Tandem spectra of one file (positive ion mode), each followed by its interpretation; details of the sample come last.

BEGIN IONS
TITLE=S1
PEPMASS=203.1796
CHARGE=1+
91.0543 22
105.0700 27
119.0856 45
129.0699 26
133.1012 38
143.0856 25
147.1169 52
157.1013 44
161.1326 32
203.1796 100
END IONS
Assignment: Fragments: 147.1169 C11H15+, 119.0856 C9H11+. Ion formula C15H23+; adduct and structure open. Observed at 304 s.

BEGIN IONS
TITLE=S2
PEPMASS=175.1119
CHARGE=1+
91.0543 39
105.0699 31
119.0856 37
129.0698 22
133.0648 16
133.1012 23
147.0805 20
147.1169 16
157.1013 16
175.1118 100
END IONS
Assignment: Main product ions: 129.0698 C10H9+, 119.0856 C9H11+, 105.0699 C8H9+, 91.0543 C7H7+. Ion formula C12H15O+; adduct and structure open. Observed at 304 s.

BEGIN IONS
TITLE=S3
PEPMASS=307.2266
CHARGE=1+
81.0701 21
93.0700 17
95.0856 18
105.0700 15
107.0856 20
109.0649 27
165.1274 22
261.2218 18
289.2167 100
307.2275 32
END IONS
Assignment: Main product ions: 289.2167 C19H29O2+, 165.1274 C11H17O+, 109.0649 C7H9O+. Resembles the [M+H-2H2O]+ spectrum of FA 18:2;O3 (m/z 293.2111); the precursor differs by +CH2. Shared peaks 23, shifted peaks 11. That gives C19H31O3+. Likely change: one more CH2 (methylated form or homolog). The scaffold is a hypothesis. Observed at 304 s.

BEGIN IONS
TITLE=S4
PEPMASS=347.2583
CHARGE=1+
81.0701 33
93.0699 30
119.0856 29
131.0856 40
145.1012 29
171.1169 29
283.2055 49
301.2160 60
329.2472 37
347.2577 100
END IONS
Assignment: Main product ions: 329.2472 C22H33O2+, 301.2160 C20H29O2+, 283.2055 C20H27O+, 81.0701 C6H9+. Ion formula C22H35O3+; adduct and structure open. Observed at 305 s.

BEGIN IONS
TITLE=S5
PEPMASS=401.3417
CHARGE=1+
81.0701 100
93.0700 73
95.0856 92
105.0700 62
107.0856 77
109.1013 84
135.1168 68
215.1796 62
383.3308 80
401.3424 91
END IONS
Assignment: Assigned ions: 109.1013 C8H13+, 95.0856 C7H11+, 81.0701 C6H9+. Ion formula C27H45O2+; adduct and structure open. Observed at 306 s.

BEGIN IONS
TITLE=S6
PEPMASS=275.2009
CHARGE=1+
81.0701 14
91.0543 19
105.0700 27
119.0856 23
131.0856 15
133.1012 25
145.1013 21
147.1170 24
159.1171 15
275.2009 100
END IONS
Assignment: Ion formula C18H27O2+; adduct and structure open. Observed at 307 s.

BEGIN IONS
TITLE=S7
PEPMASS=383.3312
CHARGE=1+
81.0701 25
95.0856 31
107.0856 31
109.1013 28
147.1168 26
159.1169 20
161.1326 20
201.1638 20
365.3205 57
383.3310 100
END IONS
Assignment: Assigned ions: 365.3205 C27H41+, 109.1013 C8H13+, 107.0856 C8H11+, 95.0856 C7H11+. Ion formula C27H43O+; adduct and structure open. Observed at 308 s.

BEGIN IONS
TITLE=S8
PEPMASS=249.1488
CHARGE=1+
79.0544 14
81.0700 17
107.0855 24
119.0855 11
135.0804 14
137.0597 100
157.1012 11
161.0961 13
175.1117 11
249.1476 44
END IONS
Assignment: Ion C15H21O3+, likely [M+H]+ of C15H20O3; structure open. Observed at 309 s.

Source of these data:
Source given for the study: environmental samples
Mass spectrometer: Q Exactive
Sample: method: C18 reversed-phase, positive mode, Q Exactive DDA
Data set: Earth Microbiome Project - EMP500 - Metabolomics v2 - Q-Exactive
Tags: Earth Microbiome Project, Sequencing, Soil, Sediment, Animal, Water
